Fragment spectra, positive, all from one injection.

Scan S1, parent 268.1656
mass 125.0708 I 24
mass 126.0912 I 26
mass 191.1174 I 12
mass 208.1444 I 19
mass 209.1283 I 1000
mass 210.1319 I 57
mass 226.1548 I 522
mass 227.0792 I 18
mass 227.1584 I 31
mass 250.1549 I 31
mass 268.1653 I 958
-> Ion C13H22N3O3+, likely [M+H]+ of C13H21N3O3; structure open. (p = 0.94). Observed at 1.2 min.
Possible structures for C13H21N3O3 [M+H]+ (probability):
  CC(=O)NCCCCC1NC(=O)C2CCCN2C1=O (in silico) (21%)
  other (79%)
Assigned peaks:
  209.1283 C11H17N2O2+ (loss of C2H5NO)
  226.1548 C11H20N3O2+ (loss of C2H2O)
  268.1653 C13H22N3O3+ (precursor)

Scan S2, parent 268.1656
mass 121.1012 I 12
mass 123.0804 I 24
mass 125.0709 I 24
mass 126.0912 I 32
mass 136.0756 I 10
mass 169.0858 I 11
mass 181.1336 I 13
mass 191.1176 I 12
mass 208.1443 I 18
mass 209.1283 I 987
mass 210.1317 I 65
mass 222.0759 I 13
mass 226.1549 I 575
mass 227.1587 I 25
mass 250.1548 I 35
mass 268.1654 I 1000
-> Ion C13H22N3O3+, likely [M+H]+ of C13H21N3O3; structure open. (p = 0.94). Observed at 1.2 min.
Possible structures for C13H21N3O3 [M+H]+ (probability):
  CC(=O)NCCCCC1NC(=O)C2CCCN2C1=O (in silico) (21%)
  other (79%)
Assigned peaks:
  209.1283 C11H17N2O2+ (loss of C2H5NO)
  226.1549 C11H20N3O2+ (loss of C2H2O)
  268.1654 C13H22N3O3+ (precursor)

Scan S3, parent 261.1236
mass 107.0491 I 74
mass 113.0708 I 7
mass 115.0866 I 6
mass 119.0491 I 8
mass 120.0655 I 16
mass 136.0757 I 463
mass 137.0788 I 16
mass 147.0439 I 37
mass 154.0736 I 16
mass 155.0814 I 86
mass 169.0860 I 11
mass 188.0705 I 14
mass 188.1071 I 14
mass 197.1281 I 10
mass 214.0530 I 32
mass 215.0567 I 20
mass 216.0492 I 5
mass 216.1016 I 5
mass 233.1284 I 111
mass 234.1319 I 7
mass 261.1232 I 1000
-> Level 3: C14H16N2O3 | [M+H]+ | cyclo(tyrosyl-prolyl) or isomer | C1(=O)C(Cc2ccc(O)cc2)NC(=O)C2CCCN12. Observed at 1.5 min.
Assigned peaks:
  107.0491 C7H7O+
  113.0708 C5H9N2O+
  119.0491 C8H7O+
  136.0757 C8H10NO+
  147.0439 C9H7O2+
  155.0814 C7H11N2O2+
  188.1071 C12H14NO+ (loss of C2H3NO2)
  233.1284 C13H17N2O2+ (loss of CO)
  261.1232 C14H17N2O3+ (precursor)

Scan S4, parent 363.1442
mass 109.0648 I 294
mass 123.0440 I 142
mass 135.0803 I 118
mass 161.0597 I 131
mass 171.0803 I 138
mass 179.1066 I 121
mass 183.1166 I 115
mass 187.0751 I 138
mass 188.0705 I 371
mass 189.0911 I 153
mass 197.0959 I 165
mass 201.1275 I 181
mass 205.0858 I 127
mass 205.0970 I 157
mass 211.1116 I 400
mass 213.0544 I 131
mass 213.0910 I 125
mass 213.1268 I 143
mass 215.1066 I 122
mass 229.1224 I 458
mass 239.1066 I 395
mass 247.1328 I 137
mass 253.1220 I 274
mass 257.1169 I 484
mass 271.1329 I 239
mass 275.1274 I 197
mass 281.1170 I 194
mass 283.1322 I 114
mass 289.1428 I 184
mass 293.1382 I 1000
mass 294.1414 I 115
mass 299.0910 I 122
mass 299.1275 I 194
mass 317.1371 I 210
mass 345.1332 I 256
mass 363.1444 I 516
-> Composition C19H23O7+; not identified further. (p = 1.00). Observed at 1.8 min.
Assigned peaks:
  109.0648 C7H9O+
  123.0440 C7H7O2+
  135.0803 C9H11O+
  161.0597 C10H9O2+
  171.0803 C12H11O+
  179.1066 C11H15O2+
  183.1166 C14H15+
  187.0751 C12H11O2+
  189.0911 C12H13O2+
  197.0959 C14H13O+
  201.1275 C14H17O+
  205.0858 C12H13O3+
  211.1116 C15H15O+
  213.0544 C13H9O3+
  213.0910 C14H13O2+
  213.1268 C15H17O+
  215.1066 C14H15O2+
  229.1224 C15H17O2+
  239.1066 C16H15O2+
  247.1328 C15H19O3+
  253.1220 C17H17O2+
  257.1169 C16H17O3+
  271.1329 C17H19O3+ (loss of C2H4O4)
  275.1274 C16H19O4+ (loss of C3H4O3)
  281.1170 C18H17O3+ (loss of CH6O4)
  283.1322 C18H19O3+ (loss of CH4O4)
  289.1428 C17H21O4+ (loss of C2H2O3)
  293.1382 C16H21O5+ (loss of C3H2O2)
  299.0910 C17H15O5+ (loss of C2H8O2)
  299.1275 C18H19O4+ (loss of CH2O2 + H2O)

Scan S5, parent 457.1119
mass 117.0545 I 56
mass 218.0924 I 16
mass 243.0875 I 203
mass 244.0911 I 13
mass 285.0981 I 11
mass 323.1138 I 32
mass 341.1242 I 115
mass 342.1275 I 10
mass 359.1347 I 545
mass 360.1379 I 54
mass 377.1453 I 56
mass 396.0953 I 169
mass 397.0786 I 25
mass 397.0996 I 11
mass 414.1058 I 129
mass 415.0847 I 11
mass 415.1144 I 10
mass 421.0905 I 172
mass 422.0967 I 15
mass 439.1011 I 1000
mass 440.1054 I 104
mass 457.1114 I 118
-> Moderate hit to flavin mononucleotide, O=P(O)(O)OCC(O)C(O)C(O)Cn1c2nc(=O)nc(O)c-2nc2cc(C)c(C)cc21; C17H21N4O9P as [M+H]+. The formula is firmer than the structure. Observed at 2.0 min.
Assigned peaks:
  359.1347 C17H19N4O5+ (loss of H3PO4)
  396.0953 C16H19N3O7P+ (loss of CH3NO2)
  421.0905 C17H18N4O7P+ (loss of 2 H2O)
  439.1011 C17H20N4O8P+ (loss of H2O)
  457.1114 C17H22N4O9P+ (precursor)

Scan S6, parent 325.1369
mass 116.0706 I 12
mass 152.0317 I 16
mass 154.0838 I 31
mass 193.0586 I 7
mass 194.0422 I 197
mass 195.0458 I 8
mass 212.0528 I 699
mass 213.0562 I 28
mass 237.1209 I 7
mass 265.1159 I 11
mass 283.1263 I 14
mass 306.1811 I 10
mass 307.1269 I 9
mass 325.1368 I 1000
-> Ion C13H22N2NaO6+, likely [M+Na]+ of C13H22N2O6; structure open. Class: Carboxylic acids and derivatives. (p = 0.99). Observed at 2.1 min.
Assigned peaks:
  154.0838 C6H13NNaO2+
  194.0422 C7H9NNaO4+
  212.0528 C7H11NNaO5+
  325.1368 C13H22N2NaO6+ (precursor)

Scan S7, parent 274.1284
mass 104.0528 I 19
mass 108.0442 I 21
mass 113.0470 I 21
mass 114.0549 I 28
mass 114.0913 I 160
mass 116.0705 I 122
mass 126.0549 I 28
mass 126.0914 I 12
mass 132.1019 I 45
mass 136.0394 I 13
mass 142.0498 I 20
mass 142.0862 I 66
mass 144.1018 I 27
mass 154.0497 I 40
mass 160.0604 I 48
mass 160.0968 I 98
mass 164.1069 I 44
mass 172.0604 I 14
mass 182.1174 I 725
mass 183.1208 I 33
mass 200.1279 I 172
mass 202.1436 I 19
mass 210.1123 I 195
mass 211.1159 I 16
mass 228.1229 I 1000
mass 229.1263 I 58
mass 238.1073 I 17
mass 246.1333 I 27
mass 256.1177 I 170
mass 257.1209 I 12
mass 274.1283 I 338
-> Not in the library, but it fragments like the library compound (CCC(NC(CC(=O)O)C(=O)O)C(=O)O) offset by +54.0470 = +C4H6. So [M+H]+ of C12H19NO6. Treat the relationship as a lead only. Observed at 2.1 min.
Assigned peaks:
  114.0549 C5H8NO2+
  142.0862 C7H12NO2+
  160.0604 C6H10NO4+
  164.1069 C10H14NO+
  182.1174 C10H16NO2+ (loss of C2H4O4)
  200.1279 C10H18NO3+ (loss of C2H2O3)
  210.1123 C11H16NO3+ (loss of CH2O2 + H2O)
  228.1229 C11H18NO4+ (loss of CH2O2)
  274.1283 C12H20NO6+ (precursor)

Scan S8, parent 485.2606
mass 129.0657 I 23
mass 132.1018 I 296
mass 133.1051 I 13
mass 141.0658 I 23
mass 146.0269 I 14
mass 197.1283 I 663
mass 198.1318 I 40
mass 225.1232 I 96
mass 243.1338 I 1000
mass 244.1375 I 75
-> Composition C22H37N4O8+; not identified further. (p = 0.98). Observed at 2.1 min.
Assigned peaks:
  132.1018 C6H14NO2+
  197.1283 C10H17N2O2+
  225.1232 C11H17N2O3+
  243.1338 C11H19N2O4+

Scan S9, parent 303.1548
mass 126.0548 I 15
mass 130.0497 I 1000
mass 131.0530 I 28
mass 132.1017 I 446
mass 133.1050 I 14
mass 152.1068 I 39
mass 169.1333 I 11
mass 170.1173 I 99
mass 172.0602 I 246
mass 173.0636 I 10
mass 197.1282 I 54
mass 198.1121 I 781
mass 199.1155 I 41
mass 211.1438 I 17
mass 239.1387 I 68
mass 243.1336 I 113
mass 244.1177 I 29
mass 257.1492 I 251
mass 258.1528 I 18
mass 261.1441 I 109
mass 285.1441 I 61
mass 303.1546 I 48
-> Ion C13H23N2O6+, likely [M+H]+ of C13H22N2O6; structure open. (p = 1.00). Observed at 2.2 min.
Possible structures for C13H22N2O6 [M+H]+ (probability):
  CC(=O)NC(CCC(=O)NC(CC(C)C)C(=O)O)C(=O)O (in silico) (9%)
  CCC(C)C(NC(=O)CCC(NC(C)=O)C(=O)O)C(=O)O (in silico) (4%)
  other (87%)
Assigned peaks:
  130.0497 C5H8NO3+
  132.1017 C6H14NO2+
  170.1173 C9H16NO2+
  172.0602 C7H10NO4+
  197.1282 C10H17N2O2+
  198.1121 C10H16NO3+
  239.1387 C12H19N2O3+ (loss of CH2O2 + H2O)
  243.1336 C11H19N2O4+ (loss of C2H4O2)
  257.1492 C12H21N2O4+ (loss of CH2O2)
  261.1441 C11H21N2O5+ (loss of C2H2O)
  285.1441 C13H21N2O5+ (loss of H2O)
  303.1546 C13H23N2O6+ (precursor)

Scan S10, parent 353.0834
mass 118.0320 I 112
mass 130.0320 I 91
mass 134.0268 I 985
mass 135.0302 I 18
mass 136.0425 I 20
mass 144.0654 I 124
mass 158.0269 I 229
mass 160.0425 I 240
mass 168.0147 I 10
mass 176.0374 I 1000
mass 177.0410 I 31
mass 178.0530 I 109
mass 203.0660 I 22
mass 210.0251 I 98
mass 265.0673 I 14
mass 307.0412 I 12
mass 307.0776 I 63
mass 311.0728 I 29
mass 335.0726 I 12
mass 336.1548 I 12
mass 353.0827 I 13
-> Ion C12H21N2O6S2+, likely [M+H]+ of C12H20N2O6S2; structure open. Class: Carboxylic acids and derivatives. (p = 0.98). Observed at 2.2 min.
Possible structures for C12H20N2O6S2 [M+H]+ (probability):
  CC(=O)NC(CCSSCCC(NC(C)=O)C(=O)O)C(=O)O (48%)
  other (52%)
Assigned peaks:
  118.0320 C4H8NOS+
  130.0320 C5H8NOS+
  134.0268 C4H8NO2S+
  144.0654 C6H10NO3+
  158.0269 C6H8NO2S+
  160.0425 C6H10NO2S+
  176.0374 C6H10NO3S+
  178.0530 C6H12NO3S+
  210.0251 C6H12NO3S2+
  307.0776 C11H19N2O4S2+ (loss of CH2O2)
  353.0827 C12H21N2O6S2+ (precursor)

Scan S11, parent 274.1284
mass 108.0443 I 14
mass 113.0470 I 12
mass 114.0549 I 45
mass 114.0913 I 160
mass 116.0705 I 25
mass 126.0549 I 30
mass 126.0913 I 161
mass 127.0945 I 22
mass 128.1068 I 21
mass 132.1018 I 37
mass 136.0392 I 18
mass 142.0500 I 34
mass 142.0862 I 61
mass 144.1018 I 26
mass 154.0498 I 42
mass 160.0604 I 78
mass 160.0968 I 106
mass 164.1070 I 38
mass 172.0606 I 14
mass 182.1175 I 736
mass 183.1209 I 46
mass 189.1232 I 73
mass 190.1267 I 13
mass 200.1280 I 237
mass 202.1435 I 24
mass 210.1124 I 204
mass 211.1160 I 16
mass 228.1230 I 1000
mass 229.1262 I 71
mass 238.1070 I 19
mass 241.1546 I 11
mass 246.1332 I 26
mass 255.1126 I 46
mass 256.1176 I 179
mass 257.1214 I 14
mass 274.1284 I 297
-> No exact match. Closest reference: a known compound, CCC(NC(CC(=O)O)C(=O)O)C(=O)O ([M+H]+ 220.0816), shifted by +54.0470 (+C4H6). So [M+H]+ of C12H19NO6. The link is tentative. Observed at 2.2 min.
Assigned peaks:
  114.0549 C5H8NO2+
  142.0862 C7H12NO2+
  160.0604 C6H10NO4+
  164.1070 C10H14NO+
  182.1175 C10H16NO2+ (loss of C2H4O4)
  200.1280 C10H18NO3+ (loss of C2H2O3)
  210.1124 C11H16NO3+ (loss of CH2O2 + H2O)
  228.1230 C11H18NO4+ (loss of CH2O2)
  274.1284 C12H20NO6+ (precursor)

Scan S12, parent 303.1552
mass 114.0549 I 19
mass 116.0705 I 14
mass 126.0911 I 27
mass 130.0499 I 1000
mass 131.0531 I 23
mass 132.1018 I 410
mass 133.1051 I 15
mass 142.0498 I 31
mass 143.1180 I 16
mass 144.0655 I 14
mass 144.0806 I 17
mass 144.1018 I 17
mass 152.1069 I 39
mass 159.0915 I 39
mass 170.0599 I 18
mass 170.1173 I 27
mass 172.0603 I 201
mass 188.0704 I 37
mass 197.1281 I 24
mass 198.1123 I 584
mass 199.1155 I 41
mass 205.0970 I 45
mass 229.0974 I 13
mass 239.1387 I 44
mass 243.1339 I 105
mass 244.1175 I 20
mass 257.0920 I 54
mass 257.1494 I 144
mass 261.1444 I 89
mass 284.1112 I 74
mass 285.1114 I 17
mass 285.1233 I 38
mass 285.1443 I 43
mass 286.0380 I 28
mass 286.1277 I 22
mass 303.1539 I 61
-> Ion C13H23N2O6+, likely [M+H]+ of C13H22N2O6; structure open. (p = 0.99). Observed at 2.3 min.
Possible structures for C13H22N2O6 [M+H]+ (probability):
  CC(=O)NC(CCC(=O)NC(CC(C)C)C(=O)O)C(=O)O (in silico) (9%)
  CCC(C)C(NC(=O)CCC(NC(C)=O)C(=O)O)C(=O)O (in silico) (4%)
  other (87%)
Assigned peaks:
  130.0499 C5H8NO3+
  132.1018 C6H14NO2+
  172.0603 C7H10NO4+
  198.1123 C10H16NO3+
  205.0970 C11H13N2O2+ (loss of C2H10O4)
  239.1387 C12H19N2O3+ (loss of CH2O2 + H2O)
  243.1339 C11H19N2O4+ (loss of C2H4O2)
  257.1494 C12H21N2O4+ (loss of CH2O2)
  261.1444 C11H21N2O5+ (loss of C2H2O)
  285.1443 C13H21N2O5+ (loss of H2O)
  303.1539 C13H23N2O6+ (precursor)

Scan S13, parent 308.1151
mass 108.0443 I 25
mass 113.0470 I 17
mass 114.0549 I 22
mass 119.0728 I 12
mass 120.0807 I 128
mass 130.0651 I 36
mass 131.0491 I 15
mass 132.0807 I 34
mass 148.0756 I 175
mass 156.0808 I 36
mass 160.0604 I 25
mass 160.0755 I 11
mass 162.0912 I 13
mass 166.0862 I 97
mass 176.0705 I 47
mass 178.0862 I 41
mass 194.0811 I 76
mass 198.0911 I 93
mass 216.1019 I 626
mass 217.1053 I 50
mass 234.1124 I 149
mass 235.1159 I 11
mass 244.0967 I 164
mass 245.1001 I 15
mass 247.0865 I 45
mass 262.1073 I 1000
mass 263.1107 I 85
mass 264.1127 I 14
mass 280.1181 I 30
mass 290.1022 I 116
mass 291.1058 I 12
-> Ion C15H18NO6+, likely [M+H]+ of C15H17NO6; structure open. (p = 0.92). Observed at 2.4 min.
Assigned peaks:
  120.0807 C8H10N+
  148.0756 C9H10NO+
  166.0862 C9H12NO2+
  176.0705 C10H10NO2+
  178.0862 C10H12NO2+
  194.0811 C10H12NO3+
  198.0911 C13H12NO+
  216.1019 C13H14NO2+ (loss of C2H4O4)
  234.1124 C13H16NO3+ (loss of C2H2O3)
  244.0967 C14H14NO3+ (loss of CH2O2 + H2O)
  262.1073 C14H16NO4+ (loss of CH2O2)
  290.1022 C15H16NO5+ (loss of H2O)

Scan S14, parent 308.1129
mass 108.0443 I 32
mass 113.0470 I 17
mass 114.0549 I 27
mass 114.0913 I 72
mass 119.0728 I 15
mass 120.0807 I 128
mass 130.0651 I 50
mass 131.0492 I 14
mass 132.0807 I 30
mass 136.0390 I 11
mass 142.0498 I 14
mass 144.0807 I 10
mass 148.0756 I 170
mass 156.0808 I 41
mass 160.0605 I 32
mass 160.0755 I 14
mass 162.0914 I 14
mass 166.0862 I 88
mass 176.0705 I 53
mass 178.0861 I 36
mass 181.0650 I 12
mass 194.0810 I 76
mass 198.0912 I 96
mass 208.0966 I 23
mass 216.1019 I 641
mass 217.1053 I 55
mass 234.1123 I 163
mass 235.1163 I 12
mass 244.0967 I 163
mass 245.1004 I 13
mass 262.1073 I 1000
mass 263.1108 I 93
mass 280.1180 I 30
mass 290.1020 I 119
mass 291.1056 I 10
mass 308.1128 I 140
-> Ion C15H18NO6+, likely [M+H]+ of C15H17NO6; structure open. (p = 0.92). Observed at 2.5 min.
Assigned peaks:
  114.0913 C6H12NO+
  120.0807 C8H10N+
  130.0651 C9H8N+
  148.0756 C9H10NO+
  156.0808 C11H10N+
  166.0862 C9H12NO2+
  176.0705 C10H10NO2+
  194.0810 C10H12NO3+
  198.0912 C13H12NO+
  216.1019 C13H14NO2+ (loss of C2H4O4)
  234.1123 C13H16NO3+ (loss of C2H2O3)
  244.0967 C14H14NO3+ (loss of CH2O2 + H2O)
  262.1073 C14H16NO4+ (loss of CH2O2)
  290.1020 C15H16NO5+ (loss of H2O)
  308.1128 C15H18NO6+ (precursor)

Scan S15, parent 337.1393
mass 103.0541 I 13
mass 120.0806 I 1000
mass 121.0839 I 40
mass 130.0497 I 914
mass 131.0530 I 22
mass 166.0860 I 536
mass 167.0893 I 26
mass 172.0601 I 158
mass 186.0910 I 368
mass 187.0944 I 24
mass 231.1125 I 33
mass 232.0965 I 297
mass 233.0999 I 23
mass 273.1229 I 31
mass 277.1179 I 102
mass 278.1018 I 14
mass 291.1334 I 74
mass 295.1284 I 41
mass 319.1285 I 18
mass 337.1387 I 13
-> Ion C16H21N2O6+, likely [M+H]+ of C16H20N2O6; structure open. (p = 0.98). Observed at 2.5 min.
Possible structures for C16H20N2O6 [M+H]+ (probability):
  CC(=O)NC(CCC(=O)NC(Cc1ccccc1)C(=O)O)C(=O)O (in silico) (19%)
  other (81%)
Assigned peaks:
  120.0806 C8H10N+
  130.0497 C5H8NO3+
  166.0860 C9H12NO2+
  172.0601 C7H10NO4+
  186.0910 C12H12NO+
  232.0965 C13H14NO3+
  277.1179 C14H17N2O4+ (loss of C2H4O2)
  291.1334 C15H19N2O4+ (loss of CH2O2)
  295.1284 C14H19N2O5+ (loss of C2H2O)
  337.1387 C16H21N2O6+ (precursor)

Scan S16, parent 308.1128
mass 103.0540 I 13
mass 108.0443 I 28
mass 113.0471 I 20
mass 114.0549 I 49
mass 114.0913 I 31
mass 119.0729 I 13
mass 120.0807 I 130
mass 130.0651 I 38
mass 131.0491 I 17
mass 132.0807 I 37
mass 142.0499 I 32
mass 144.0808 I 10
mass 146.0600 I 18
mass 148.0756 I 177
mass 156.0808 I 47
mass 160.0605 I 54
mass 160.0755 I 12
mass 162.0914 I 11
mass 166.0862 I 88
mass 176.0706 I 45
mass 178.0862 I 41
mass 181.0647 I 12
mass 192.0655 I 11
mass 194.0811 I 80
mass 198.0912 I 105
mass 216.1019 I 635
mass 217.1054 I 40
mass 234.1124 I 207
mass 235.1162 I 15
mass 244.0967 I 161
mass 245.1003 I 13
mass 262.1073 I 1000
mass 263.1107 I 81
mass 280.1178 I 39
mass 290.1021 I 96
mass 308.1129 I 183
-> Ion C15H18NO6+, likely [M+H]+ of C15H17NO6; structure open. Class: Carboxylic acids and derivatives. (p = 0.92). Observed at 2.7 min.
Assigned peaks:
  114.0549 C5H8NO2+
  120.0807 C8H10N+
  148.0756 C9H10NO+
  156.0808 C11H10N+
  160.0605 C6H10NO4+
  166.0862 C9H12NO2+
  176.0706 C10H10NO2+
  178.0862 C10H12NO2+
  194.0811 C10H12NO3+
  198.0912 C13H12NO+
  216.1019 C13H14NO2+ (loss of C2H4O4)
  234.1124 C13H16NO3+ (loss of C2H2O3)
  244.0967 C14H14NO3+ (loss of CH2O2 + H2O)
  262.1073 C14H16NO4+ (loss of CH2O2)
  290.1021 C15H16NO5+ (loss of H2O)
  308.1129 C15H18NO6+ (precursor)

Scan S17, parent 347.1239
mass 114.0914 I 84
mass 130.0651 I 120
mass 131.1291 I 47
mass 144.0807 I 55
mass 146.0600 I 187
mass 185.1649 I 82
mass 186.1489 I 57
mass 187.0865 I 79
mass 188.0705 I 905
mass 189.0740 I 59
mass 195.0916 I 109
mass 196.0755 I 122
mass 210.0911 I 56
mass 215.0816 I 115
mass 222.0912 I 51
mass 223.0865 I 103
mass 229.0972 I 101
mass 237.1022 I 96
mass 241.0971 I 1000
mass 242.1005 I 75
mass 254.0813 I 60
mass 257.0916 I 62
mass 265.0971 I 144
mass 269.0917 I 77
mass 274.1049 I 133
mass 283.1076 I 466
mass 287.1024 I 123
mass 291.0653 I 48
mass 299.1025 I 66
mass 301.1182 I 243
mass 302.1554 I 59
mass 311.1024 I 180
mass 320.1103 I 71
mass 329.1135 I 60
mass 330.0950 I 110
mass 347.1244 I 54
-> Ion C17H19N2O6+, likely [M+H]+ of C17H18N2O6; structure open. (p = 0.98). Observed at 2.7 min.
Assigned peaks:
  114.0914 C6H12NO+
  130.0651 C9H8N+
  144.0807 C10H10N+
  146.0600 C9H8NO+
  187.0865 C11H11N2O+
  188.0705 C11H10NO2+
  195.0916 C13H11N2+
  196.0755 C13H10NO+
  210.0911 C14H12NO+
  215.0816 C12H11N2O2+
  222.0912 C15H12NO+
  223.0865 C14H11N2O+
  229.0972 C13H13N2O2+
  237.1022 C15H13N2O+
  241.0971 C14H13N2O2+
  254.0813 C15H12NO3+ (loss of C2H7NO3)
  257.0916 C14H13N2O3+ (loss of C3H6O3)
  265.0971 C16H13N2O2+ (loss of CH6O4)
  269.0917 C15H13N2O3+ (loss of C2H6O3)
  283.1076 C16H15N2O3+ (loss of CH2O2 + H2O)
  287.1024 C15H15N2O4+ (loss of C2H4O2)
  299.1025 C16H15N2O4+ (loss of CH4O2)
  301.1182 C16H17N2O4+ (loss of CH2O2)
  311.1024 C17H15N2O4+ (loss of 2 H2O)
  329.1135 C17H17N2O5+ (loss of H2O)
  347.1244 C17H19N2O6+ (precursor)

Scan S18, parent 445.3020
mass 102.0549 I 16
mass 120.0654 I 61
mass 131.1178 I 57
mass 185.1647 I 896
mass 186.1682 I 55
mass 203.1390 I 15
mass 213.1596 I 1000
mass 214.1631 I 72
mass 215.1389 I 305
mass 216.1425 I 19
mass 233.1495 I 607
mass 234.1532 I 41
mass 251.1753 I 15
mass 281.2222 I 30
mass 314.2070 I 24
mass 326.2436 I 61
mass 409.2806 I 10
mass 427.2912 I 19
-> Ion C21H41N4O6+, likely [M+H]+ of C21H40N4O6; structure open. (p = 1.00). Observed at 2.8 min.
Assigned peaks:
  120.0654 C4H10NO3+
  131.1178 C6H15N2O+
  185.1647 C10H21N2O+
  213.1596 C11H21N2O2+
  215.1389 C10H19N2O3+
  233.1495 C10H21N2O4+
  326.2436 C17H32N3O3+

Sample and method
Organism: Streptomyces sp.
MS platform: Q Exactive
Preparation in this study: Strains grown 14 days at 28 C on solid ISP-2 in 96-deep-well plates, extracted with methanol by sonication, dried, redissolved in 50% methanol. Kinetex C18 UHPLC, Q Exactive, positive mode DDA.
Sample: medium: ISP-2 agar; extract: methanol; time: 14 days; material: culture extract; method: C18 reversed phase, positive mode DDA, Q Exactive
Title: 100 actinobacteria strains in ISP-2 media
